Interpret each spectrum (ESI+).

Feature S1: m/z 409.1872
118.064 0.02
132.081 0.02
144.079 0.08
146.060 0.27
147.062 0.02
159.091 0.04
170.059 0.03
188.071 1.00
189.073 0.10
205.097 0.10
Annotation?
Composition C22H25N4O4+; not identified further. Class: Indoles and derivatives. Eluted at 50 s.
Candidates for C11H12N2O2 [2M+H]+, with the chance of each: Tryptophan, NC(Cc1c[nH]c2ccccc12)C(=O)O (0.30); something else (0.70)
Peak formulas, by exact mass: 144.079 = C10H10N+; 146.060 = C9H8NO+; 159.091 = C10H11N2+; 188.071 = C11H10NO2+; 205.097 = C11H13N2O2+

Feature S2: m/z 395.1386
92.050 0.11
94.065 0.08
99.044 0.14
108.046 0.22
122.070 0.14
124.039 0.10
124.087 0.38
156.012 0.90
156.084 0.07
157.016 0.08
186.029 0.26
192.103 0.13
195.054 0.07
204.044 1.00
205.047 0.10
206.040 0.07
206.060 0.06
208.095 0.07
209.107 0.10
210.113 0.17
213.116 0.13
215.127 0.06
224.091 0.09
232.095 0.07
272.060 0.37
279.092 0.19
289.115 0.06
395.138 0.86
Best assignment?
Likely formula C17H22N4O5S ([M+H]+, ion C17H23N4O5S+). Class: Benzene and substituted derivatives. Eluted at 161 s.
Candidates for C17H22N4O5S [M+H]+, with the chance of each: Cc1cc(C)nc(NS(=O)(=O)c2ccc(NC3CC(O)C(CO)O3)cc2)n1 (in silico) (0.17); something else (0.83)
Peak formulas, by exact mass: 94.065 = C6H8N+; 99.044 = C5H7O2+; 122.070 = C6H8N3+; 124.039 = C6H6NO2+; 124.087 = C6H10N3+; 156.012 = C6H6NO2S+; 156.084 = C8H14NS+; 195.054 = C4H11N4O3S+; 209.107 = C14H13N2+ (loss of C3H10N2O5S); 213.116 = C9H17N4S+ (loss of C8H6O5); 215.127 = C11H19O4+ (loss of C6H4N4OS); 224.091 = C11H14NO4+ (loss of C6H9N3OS); 272.060 = C14H12N2O2S+•; 279.092 = C14H17NO3S+•; 395.138 = C17H23N4O5S+ precursor

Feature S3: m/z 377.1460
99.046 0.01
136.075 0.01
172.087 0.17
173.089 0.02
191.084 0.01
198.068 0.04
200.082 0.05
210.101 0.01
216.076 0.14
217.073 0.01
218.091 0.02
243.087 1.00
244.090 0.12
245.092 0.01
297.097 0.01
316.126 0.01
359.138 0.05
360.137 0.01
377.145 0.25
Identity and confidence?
[M+H]+ of Riboflavin (C17H20N4O6); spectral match. Cc1cc2nc3c(O)nc(=O)nc-3n(CC(O)C(O)C(O)CO)c2cc1C. Eluted at 166 s.
Peak formulas, by exact mass: 172.087 = C10H10N3+; 200.082 = C11H10N3O+ (loss of C6H11NO5); 243.087 = C12H11N4O2+ from *n1c2nc(=O)nc(O)c-2nc2cc(C)c(C)cc21; 377.145 = C17H21N4O6+ precursor

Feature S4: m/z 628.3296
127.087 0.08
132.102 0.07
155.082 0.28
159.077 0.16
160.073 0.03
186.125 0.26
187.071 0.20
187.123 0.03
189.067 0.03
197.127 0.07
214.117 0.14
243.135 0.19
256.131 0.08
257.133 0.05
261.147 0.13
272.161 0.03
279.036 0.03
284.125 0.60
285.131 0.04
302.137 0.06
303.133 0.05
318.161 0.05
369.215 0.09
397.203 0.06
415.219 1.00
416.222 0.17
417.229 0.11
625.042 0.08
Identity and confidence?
Likely formula C27H45N7O10 ([M+H]+, ion C27H46N7O10+). Eluted at 174 s.
Candidates for C27H45N7O10 [M+H]+, with the chance of each: CCC(C)C(NC(=O)C(CCC(=O)O)NC(=O)CNC(=O)C1CCCN1C(=O)C(NC(=O)C(N)CC(N)=O)C(C)C)C(=O)O (in silico) (0.08); CC(C)CC(NC(=O)C(CCC(=O)O)NC(=O)CNC(=O)C1CCCN1C(=O)C(NC(=O)C(N)CC(N)=O)C(C)C)C(=O)O (in silico) (0.03); something else (0.89)
Peak formulas, by exact mass: 127.087 = C6H11N2O+; 132.102 = C6H14NO2+; 155.082 = C7H11N2O2+; 187.071 = C7H11N2O4+; 214.117 = C7H14N6O2+•; 243.135 = C12H15N6+; 256.131 = C12H14N7+; 257.133 = C8H21N2O7+; 261.147 = C16H21O3+; 284.125 = C13H14N7O+; 318.161 = C8H24N5O8+; 369.215 = C22H29N2O3+; 397.203 = C13H29N6O8+

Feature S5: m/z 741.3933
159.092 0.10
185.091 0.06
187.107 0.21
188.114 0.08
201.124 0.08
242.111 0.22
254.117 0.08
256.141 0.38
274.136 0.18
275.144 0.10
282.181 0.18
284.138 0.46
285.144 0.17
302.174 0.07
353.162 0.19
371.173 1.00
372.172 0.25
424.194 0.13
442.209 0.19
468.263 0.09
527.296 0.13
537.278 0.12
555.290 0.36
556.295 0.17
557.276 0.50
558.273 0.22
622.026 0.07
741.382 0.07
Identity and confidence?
Likely formula C36H52N8O9 ([M+H]+, ion C36H53N8O9+). Class: Polypeptides. Eluted at 218 s.
Candidates for C36H52N8O9 [M+H]+, with the chance of each: CCC(C)C(NC(=O)C(C)N)C(=O)N1CCCC1C(=O)NC(Cc1c[nH]c2ccccc12)C(=O)NC(CO)C(=O)N1CCCC1C(=O)NC(C)C(=O)O (in silico) (0.12); something else (0.88)
Peak formulas, by exact mass: 159.092 = C10H11N2+; 185.091 = C8H13N2O3+; 187.107 = C8H15N2O3+; 188.114 = C6H14N5O2+; 201.124 = C9H17N2O3+; 254.117 = C16H16NO2+; 256.141 = C12H20N2O4+•; 274.136 = C6H20N5O7+; 284.138 = C16H18N3O2+; 302.174 = C18H24NO3+; 372.172 = C11H26N5O9+; 468.263 = C30H34N3O2+; 555.290 = C28H39N6O6+ (loss of C8H14N2O3); 558.273 = C22H38N8O9+•; 741.382 = C36H53N8O9+ precursor

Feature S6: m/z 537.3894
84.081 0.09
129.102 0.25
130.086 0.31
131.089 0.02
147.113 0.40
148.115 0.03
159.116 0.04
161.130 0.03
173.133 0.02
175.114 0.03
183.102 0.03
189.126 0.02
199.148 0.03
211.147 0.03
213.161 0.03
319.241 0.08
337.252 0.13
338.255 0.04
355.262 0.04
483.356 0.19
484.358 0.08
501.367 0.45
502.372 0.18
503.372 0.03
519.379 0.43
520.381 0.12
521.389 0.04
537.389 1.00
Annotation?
Likely formula C30H52N2O6 ([M+H]+, ion C30H53N2O6+). Class: Steroids and steroid derivatives. Eluted at 235 s.
Peak formulas, by exact mass: 84.081 = C5H10N+; 129.102 = C6H13N2O+; 130.086 = C6H12NO2+; 147.113 = C6H15N2O2+; 159.116 = C12H15+; 173.133 = C13H17+; 183.102 = C10H15O3+; 189.126 = C13H17O+; 199.148 = C15H19+; 211.147 = C16H19+; 483.356 = C30H47N2O3+ (loss of 3 H2O); 501.367 = C30H49N2O4+ (loss of 2 H2O); 519.379 = C30H51N2O5+ (loss of H2O); 537.389 = C30H53N2O6+ precursor

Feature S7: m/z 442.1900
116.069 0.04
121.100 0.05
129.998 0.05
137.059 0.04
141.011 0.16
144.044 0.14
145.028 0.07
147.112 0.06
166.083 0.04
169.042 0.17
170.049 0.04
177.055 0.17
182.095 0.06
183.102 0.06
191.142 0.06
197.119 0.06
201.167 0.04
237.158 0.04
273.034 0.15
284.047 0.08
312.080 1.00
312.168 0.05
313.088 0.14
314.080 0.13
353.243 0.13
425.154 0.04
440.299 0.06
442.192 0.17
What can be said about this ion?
No annotation. Eluted at 236 s.

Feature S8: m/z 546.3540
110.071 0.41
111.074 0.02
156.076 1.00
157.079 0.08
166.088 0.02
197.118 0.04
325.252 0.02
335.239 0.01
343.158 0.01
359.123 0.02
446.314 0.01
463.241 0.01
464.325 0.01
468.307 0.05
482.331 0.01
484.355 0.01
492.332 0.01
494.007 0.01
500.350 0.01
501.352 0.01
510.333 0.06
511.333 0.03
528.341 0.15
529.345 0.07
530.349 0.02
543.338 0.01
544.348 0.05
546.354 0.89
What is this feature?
Likely formula C30H47N3O6 ([M+H]+, ion C30H48N3O6+). Eluted at 237 s.
Candidates for C30H47N3O6 [M+H]+, with the chance of each: His-CA, CC(CCC(=O)NC(Cc1cnc[nH]1)C(=O)O)C1CCC2C3C(O)CC4CC(O)CCC4(C)C3CC(O)C12C (0.14); His-bMCA, CC(CCC(=O)NC(Cc1cnc[nH]1)C(=O)O)C1CCC2C3C(O)C(O)C4CC(O)CCC4(C)C3CCC12C (in silico) (0.08); something else (0.78)
Peak formulas, by exact mass: 110.071 = C5H8N3+; 156.076 = C6H10N3O2+; 468.307 = C24H42N3O6+ (loss of C6H6); 510.333 = C30H44N3O4+ (loss of 2 H2O); 528.341 = C30H46N3O5+ (loss of H2O)

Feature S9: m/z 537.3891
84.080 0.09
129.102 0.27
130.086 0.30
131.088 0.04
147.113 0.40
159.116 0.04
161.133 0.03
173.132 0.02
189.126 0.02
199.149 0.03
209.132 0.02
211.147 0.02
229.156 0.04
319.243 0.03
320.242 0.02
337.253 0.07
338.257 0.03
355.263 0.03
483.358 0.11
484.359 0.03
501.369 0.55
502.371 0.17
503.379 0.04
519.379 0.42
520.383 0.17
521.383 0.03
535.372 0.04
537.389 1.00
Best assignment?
Composition C30H53N2O6+; not identified further. Class: Steroids and steroid derivatives. Eluted at 240 s.
Peak formulas, by exact mass: 84.080 = C5H10N+; 129.102 = C6H13N2O+; 130.086 = C6H12NO2+; 147.113 = C6H15N2O2+; 159.116 = C12H15+; 161.133 = C12H17+; 173.132 = C13H17+; 211.147 = C16H19+; 483.358 = C30H47N2O3+ (loss of 3 H2O); 501.369 = C30H49N2O4+ (loss of 2 H2O); 519.379 = C30H51N2O5+ (loss of H2O); 537.389 = C30H53N2O6+ precursor

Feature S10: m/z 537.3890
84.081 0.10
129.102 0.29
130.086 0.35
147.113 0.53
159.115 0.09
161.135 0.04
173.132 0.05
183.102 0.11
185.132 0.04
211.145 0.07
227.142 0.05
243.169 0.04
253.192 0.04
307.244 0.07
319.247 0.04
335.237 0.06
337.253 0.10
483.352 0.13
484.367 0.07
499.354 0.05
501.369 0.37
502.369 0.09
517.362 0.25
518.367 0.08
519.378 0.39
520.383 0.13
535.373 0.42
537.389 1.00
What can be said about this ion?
Composition C30H53N2O6+; not identified further. Class: Steroids and steroid derivatives. Eluted at 242 s.
Peak formulas, by exact mass: 84.081 = C5H10N+; 129.102 = C6H13N2O+; 130.086 = C6H12NO2+; 147.113 = C6H15N2O2+; 173.132 = C13H17+; 183.102 = C10H15O3+; 185.132 = C14H17+; 227.142 = C16H19O+; 243.169 = C12H23N2O3+; 319.247 = C17H35O5+; 483.352 = C27H49NO6+•; 501.369 = C30H49N2O4+ (loss of 2 H2O); 519.378 = C30H51N2O5+ (loss of H2O); 537.389 = C30H53N2O6+ precursor

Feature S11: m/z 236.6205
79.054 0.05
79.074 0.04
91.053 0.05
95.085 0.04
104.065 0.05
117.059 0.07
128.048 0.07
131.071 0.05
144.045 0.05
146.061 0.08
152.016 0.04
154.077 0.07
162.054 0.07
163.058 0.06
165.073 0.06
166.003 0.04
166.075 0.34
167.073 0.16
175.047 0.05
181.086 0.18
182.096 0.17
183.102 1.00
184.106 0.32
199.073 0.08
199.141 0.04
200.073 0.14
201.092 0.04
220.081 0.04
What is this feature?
Unassigned. Eluted at 251 s.

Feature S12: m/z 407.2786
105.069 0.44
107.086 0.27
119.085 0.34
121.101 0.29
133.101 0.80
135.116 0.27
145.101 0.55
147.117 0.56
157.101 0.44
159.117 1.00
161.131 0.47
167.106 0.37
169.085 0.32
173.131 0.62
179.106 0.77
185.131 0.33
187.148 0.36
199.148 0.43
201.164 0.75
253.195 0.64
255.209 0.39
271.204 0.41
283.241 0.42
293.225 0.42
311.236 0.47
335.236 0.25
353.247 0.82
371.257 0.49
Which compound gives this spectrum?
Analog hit: 3a,4b,7a-trihydroxy-5b-cholanoic acid | CC(CCC(=O)O)C1CCC2C3C(O)CC4C(O)C(O)CCC4(C)C3CCC12C | [M+H-H2O]+ | delta +15.9949 | +O. (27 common, 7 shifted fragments) That gives C24H39O5+. The scaffold is a hypothesis. Eluted at 252 s.
Peak formulas, by exact mass: 105.069 = C8H9+; 107.086 = C8H11+; 119.085 = C9H11+; 121.101 = C9H13+; 133.101 = C10H13+; 135.116 = C10H15+; 145.101 = C11H13+; 147.117 = C11H15+; 157.101 = C12H13+; 159.117 = C12H15+; 161.131 = C12H17+; 173.131 = C13H17+; 179.106 = C11H15O2+; 185.131 = C14H17+; 187.148 = C14H19+; 199.148 = C15H19+; 201.164 = C15H21+; 335.236 = C24H31O+ (loss of H8O4); 353.247 = C24H33O2+ (loss of 3 H2O); 371.257 = C24H35O3+ (loss of 2 H2O)

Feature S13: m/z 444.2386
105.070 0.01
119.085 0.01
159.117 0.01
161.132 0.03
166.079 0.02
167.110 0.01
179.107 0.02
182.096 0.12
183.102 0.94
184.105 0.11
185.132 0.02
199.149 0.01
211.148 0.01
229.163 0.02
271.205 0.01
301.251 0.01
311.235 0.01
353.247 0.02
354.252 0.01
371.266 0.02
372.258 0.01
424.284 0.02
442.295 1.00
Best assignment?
Not annotated. Eluted at 252 s.

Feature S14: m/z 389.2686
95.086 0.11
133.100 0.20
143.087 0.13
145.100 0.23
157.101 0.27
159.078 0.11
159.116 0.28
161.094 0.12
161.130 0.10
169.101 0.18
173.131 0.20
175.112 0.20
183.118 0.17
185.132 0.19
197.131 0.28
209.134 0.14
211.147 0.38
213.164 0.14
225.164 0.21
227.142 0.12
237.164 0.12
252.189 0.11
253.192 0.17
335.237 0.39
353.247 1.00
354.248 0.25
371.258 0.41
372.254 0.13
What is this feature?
Composition C24H37O4+; not identified further. Class: Steroids and steroid derivatives. Eluted at 258 s.
Peak formulas, by exact mass: 95.086 = C7H11+; 133.100 = C10H13+; 145.100 = C11H13+; 157.101 = C12H13+; 159.116 = C12H15+; 169.101 = C13H13+; 173.131 = C13H17+; 185.132 = C14H17+; 197.131 = C15H17+ (loss of C9H20O4); 211.147 = C16H19+ (loss of C8H18O4); 225.164 = C17H21+ (loss of C7H16O4); 227.142 = C16H19O+ (loss of C8H18O3); 335.237 = C24H31O+ (loss of 3 H2O); 353.247 = C24H33O2+ (loss of 2 H2O); 371.258 = C24H35O3+ (loss of H2O)

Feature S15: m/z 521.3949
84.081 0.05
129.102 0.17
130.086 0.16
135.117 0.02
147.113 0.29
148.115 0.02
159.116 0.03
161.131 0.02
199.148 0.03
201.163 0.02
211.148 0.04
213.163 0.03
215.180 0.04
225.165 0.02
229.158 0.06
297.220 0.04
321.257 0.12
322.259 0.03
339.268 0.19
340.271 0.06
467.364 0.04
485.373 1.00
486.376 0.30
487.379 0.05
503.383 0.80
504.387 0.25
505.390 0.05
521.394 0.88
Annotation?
C30H52N2O5, seen as [M+H]+. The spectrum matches Lys-DCA, C1CC2CC(O)CCC2(C)C2CC(O)C3(C)C(C(C)CCC(=O)NC(CCCCN)C(=O)O)CCC3C12 (MSI level 2). Ambiguous: Lys-CDCA (CC(CCC(=O)NC(CCCCN)C(=O)O)C1CCC2C3C(O)CC4CC(O)CCC4(C)C3CCC12C) fits too. Eluted at 285 s.
Peak formulas, by exact mass: 84.081 = C5H10N+; 129.102 = C6H13N2O+; 130.086 = C6H12NO2+; 135.117 = C10H15+; 147.113 = C6H15N2O2+; 159.116 = C12H15+; 161.131 = C12H17+; 199.148 = C15H19+; 201.163 = C15H21+; 211.148 = C16H19+; 213.163 = C16H21+; 229.158 = C16H21O+; 485.373 = C30H49N2O3+ (loss of 2 H2O); 503.383 = C30H51N2O4+ (loss of H2O); 521.394 = C30H53N2O5+ precursor

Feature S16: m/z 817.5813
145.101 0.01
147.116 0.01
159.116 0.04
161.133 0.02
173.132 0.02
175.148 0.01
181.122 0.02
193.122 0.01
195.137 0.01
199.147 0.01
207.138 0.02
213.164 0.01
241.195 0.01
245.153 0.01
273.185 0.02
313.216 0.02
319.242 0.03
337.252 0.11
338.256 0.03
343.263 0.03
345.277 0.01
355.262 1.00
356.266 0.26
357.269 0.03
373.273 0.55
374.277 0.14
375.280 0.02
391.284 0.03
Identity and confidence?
Composition C48H81O10+; not identified further. Eluted at 289 s.
Candidates for C24H40O5 [2M+H]+, with the chance of each: cholic acid, CC(CCC(=O)O)C1CCC2C3C(O)CC4CC(O)CCC4(C)C3CC(O)C12C (0.30); something else (0.70)
Peak formulas, by exact mass: 159.116 = C12H15+; 337.252 = C24H33O+; 355.262 = C24H35O2+; 373.273 = C24H37O3+

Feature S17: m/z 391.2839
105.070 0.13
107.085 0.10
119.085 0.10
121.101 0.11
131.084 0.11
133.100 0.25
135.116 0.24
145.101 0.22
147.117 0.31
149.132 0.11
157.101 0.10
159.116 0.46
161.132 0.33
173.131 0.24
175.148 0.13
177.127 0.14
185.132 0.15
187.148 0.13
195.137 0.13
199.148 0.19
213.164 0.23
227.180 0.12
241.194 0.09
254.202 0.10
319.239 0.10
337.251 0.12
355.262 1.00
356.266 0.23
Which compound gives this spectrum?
Likely formula C24H38O4 ([M+H]+, ion C24H39O4+). Class: Steroids and steroid derivatives. Eluted at 289 s.
Candidates, with the chance of each: CC(CCC(=O)O)C1CCC2C3CC(=O)C4CC(O)CCC4(C)C3CCC12C as [M+H]+ (0.16); 3beta,7beta-Dihydroxychol-5-en-24-oic Acid, CC(CCC(=O)O)C1CCC2C3C(O)C=C4CC(O)CCC4(C)C3CCC12C as [M+H]+ (0.06); Muricholic acid, CC(CCC(=O)O)C1CCC2C3C(O)C(O)C4CC(O)CCC4(C)C3CCC12C as [M+H-H2O]+ (0.04); 12alpha-hydroxy-3-oxo-5beta-cholan-24-oate, CC(CCC(=O)O)C1CCC2C3CCC4CC(=O)CCC4(C)C3CC(O)C12C as [M+H]+ (0.04); something else (0.70)
Peak formulas, by exact mass: 105.070 = C8H9+; 107.085 = C8H11+; 119.085 = C9H11+; 121.101 = C9H13+; 131.084 = C10H11+; 133.100 = C10H13+; 135.116 = C10H15+; 145.101 = C11H13+; 147.117 = C11H15+; 149.132 = C11H17+; 157.101 = C12H13+; 159.116 = C12H15+; 161.132 = C12H17+; 173.131 = C13H17+; 175.148 = C13H19+; 177.127 = C12H17O+; 185.132 = C14H17+; 187.148 = C14H19+; 195.137 = C12H19O2+ (loss of C12H20O2); 199.148 = C15H19+ (loss of C9H20O4); 213.164 = C16H21+ (loss of C8H18O4); 241.194 = C18H25+ (loss of C6H14O4); 337.251 = C24H33O+ (loss of 3 H2O); 355.262 = C24H35O2+ (loss of 2 H2O)

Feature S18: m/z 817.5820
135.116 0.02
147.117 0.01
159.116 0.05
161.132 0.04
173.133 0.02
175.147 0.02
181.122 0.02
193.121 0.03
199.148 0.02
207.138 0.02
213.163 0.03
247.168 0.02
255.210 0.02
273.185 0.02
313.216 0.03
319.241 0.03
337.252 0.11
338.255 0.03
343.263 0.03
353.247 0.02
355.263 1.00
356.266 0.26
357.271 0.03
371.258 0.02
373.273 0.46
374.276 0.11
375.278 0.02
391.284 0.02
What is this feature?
Composition C48H81O10+; not identified further. Class: Steroids and steroid derivatives. Eluted at 290 s.
Candidates for C24H40O5 [2M+H]+, with the chance of each: cholic acid, CC(CCC(=O)O)C1CCC2C3C(O)CC4CC(O)CCC4(C)C3CC(O)C12C (0.30); something else (0.70)
Peak formulas, by exact mass: 159.116 = C12H15+; 161.132 = C12H17+; 337.252 = C24H33O+; 355.263 = C24H35O2+; 373.273 = C24H37O3+

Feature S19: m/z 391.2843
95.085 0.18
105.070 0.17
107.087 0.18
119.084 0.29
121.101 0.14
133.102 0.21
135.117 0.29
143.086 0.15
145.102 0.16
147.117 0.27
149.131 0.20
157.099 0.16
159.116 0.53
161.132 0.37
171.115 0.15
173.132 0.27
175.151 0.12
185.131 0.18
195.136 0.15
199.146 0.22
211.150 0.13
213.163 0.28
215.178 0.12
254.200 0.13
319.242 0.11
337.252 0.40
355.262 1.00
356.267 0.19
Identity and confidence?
Composition C24H39O4+; not identified further. Class: Steroids and steroid derivatives. Eluted at 291 s.
Peak formulas, by exact mass: 95.085 = C7H11+; 105.070 = C8H9+; 121.101 = C9H13+; 135.117 = C10H15+; 143.086 = C11H11+; 147.117 = C11H15+; 149.131 = C11H17+; 159.116 = C12H15+; 161.132 = C12H17+; 173.132 = C13H17+; 185.131 = C14H17+; 213.163 = C16H21+ (loss of C8H18O4); 215.178 = C16H23+ (loss of C8H16O4); 319.242 = C24H31+ (loss of H8O4); 337.252 = C24H33O+ (loss of 3 H2O); 355.262 = C24H35O2+ (loss of 2 H2O)

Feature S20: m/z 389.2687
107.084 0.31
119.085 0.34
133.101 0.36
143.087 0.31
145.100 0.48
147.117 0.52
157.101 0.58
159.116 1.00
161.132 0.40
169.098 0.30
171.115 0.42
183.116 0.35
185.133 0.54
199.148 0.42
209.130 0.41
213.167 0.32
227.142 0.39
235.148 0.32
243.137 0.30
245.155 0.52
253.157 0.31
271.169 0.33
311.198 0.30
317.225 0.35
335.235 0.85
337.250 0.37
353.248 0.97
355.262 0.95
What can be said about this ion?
Composition C24H37O4+; not identified further. Class: Steroids and steroid derivatives. Eluted at 294 s.
Peak formulas, by exact mass: 119.085 = C9H11+; 133.101 = C10H13+; 147.117 = C11H15+; 157.101 = C12H13+; 159.116 = C12H15+; 161.132 = C12H17+; 183.116 = C14H15+; 185.133 = C14H17+; 199.148 = C15H19+ (loss of C9H18O4); 227.142 = C16H19O+ (loss of C8H18O3); 243.137 = C16H19O2+ (loss of C8H18O2); 271.169 = C18H23O2+ (loss of C6H14O2); 317.225 = C24H29+ (loss of H8O4); 335.235 = C24H31O+ (loss of 3 H2O); 353.248 = C24H33O2+ (loss of 2 H2O)

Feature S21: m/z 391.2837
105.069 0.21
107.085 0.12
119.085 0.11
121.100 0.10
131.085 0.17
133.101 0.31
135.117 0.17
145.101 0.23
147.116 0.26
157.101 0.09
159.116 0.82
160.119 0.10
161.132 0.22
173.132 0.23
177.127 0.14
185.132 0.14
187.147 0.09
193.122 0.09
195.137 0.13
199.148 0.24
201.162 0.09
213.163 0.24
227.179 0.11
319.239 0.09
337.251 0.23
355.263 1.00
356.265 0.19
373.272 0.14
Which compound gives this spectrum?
Composition C24H39O4+; not identified further. Class: Steroids and steroid derivatives. Eluted at 300 s.
Peak formulas, by exact mass: 105.069 = C8H9+; 107.085 = C8H11+; 119.085 = C9H11+; 121.100 = C9H13+; 131.085 = C10H11+; 133.101 = C10H13+; 135.117 = C10H15+; 145.101 = C11H13+; 147.116 = C11H15+; 157.101 = C12H13+; 159.116 = C12H15+; 161.132 = C12H17+; 173.132 = C13H17+; 177.127 = C12H17O+; 185.132 = C14H17+; 187.147 = C14H19+; 193.122 = C12H17O2+ (loss of C12H22O2); 195.137 = C12H19O2+ (loss of C12H20O2); 199.148 = C15H19+ (loss of C9H20O4); 213.163 = C16H21+ (loss of C8H18O4); 227.179 = C17H23+ (loss of C7H16O4); 337.251 = C24H33O+ (loss of 3 H2O); 355.263 = C24H35O2+ (loss of 2 H2O); 373.272 = C24H37O3+ (loss of H2O)

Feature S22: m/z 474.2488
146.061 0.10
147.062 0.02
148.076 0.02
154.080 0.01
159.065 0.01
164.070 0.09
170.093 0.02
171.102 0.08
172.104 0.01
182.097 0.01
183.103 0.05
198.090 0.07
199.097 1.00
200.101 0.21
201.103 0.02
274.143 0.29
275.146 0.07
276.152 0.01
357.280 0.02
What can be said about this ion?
No confident match or formula. Eluted at 309 s.

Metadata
Source: Mus musculus
Acquired on: impact
Extract: methanol-water (1:1)
Health: healthy
Material: caecum tissue
Method: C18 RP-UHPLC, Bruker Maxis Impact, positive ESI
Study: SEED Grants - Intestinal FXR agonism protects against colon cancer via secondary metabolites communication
Tags: SEED Grants, Mouse, GNPS, Metabolomics
MassIVE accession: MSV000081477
